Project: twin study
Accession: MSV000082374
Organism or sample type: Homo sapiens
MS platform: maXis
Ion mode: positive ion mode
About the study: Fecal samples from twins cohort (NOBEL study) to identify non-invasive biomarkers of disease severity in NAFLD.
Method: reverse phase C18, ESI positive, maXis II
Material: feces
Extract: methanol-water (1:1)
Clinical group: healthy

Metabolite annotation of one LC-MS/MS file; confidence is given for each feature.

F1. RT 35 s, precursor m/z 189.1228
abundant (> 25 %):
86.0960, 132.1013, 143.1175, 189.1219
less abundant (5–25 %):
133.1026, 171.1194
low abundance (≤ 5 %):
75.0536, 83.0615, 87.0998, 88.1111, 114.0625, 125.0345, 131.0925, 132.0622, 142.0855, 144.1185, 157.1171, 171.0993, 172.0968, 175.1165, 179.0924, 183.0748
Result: Likely formula C8H16N2O3 ([M+H]+, ion C8H17N2O3+). Class: Carboxylic acids and derivatives.
Fragment ions: 86.0960 C5H12N+; 132.1013 C6H14NO2+ (loss of C2H3NO); 143.1175 C7H15N2O+ (loss of CH2O2); 189.1219 C8H17N2O3+ precursor
Candidates for C8H16N2O3 [M+H]+, with the chance of each: 15% Gly-Ile, CCC(C)C(NC(=O)CN)C(=O)O; 12% Gly-Leu, CC(C)CC(NC(=O)CN)C(=O)O; 73% none of these

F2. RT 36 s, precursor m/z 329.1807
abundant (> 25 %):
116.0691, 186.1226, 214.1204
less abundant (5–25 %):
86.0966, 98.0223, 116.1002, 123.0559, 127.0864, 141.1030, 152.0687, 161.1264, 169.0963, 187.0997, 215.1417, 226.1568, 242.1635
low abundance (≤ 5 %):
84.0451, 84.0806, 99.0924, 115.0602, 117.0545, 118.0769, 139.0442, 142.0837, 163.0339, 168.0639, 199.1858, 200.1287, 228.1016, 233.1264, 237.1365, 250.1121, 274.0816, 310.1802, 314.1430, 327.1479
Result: Likely formula C14H24N4O5 ([M+H]+, ion C14H25N4O5+).
Fragment ions: 84.0451 C4H6NO+; 84.0806 C5H10N+; 86.0966 C5H12N+; 99.0924 C5H11N2+; 123.0559 C6H7N2O+; 127.0864 C6H11N2O+; 163.0339 C4H7N2O5+; 169.0963 C8H13N2O2+; 186.1226 C8H16N3O2+; 200.1287 C10H18NO3+
Candidates for C14H24N4O5 [M+H]+, with the chance of each: 53% Asn-Val-Pro, CC(C)C(NC(=O)C(N)CC(N)=O)C(=O)N1CCCC1C(=O)O; 47% none of these

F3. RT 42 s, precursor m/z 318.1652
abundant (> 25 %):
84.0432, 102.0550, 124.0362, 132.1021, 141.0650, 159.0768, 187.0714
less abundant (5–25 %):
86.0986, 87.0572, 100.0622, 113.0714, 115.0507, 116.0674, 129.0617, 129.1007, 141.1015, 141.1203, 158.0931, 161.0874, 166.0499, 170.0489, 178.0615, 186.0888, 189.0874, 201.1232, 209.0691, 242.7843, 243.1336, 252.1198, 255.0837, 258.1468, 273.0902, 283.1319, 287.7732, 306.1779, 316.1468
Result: Likely formula C13H23N3O6 ([M+H]+, ion C13H24N3O6+).
Fragment ions: 84.0432 C4H6NO+; 102.0550 C4H8NO2+; 113.0714 C5H9N2O+; 115.0507 C4H7N2O2+; 129.1007 C6H13N2O+; 132.1021 C6H14NO2+; 141.0650 C6H9N2O2+; 141.1015 C7H13N2O+; 159.0768 C6H11N2O3+; 166.0499 C8H8NO3+; 187.0714 C7H11N2O4+; 189.0874 C7H13N2O4+; 201.1232 C9H17N2O3+; 243.1336 C11H19N2O4+ (loss of C2H5NO2)
Candidates for C13H23N3O6 [M+H]+, with the chance of each: 10% Gly-Glu-Ile, CCC(C)C(NC(=O)C(CCC(=O)O)NC(=O)CN)C(=O)O; 9% Gly-Glu-Leu, CC(C)CC(NC(=O)C(CCC(=O)O)NC(=O)CN)C(=O)O; 81% none of these
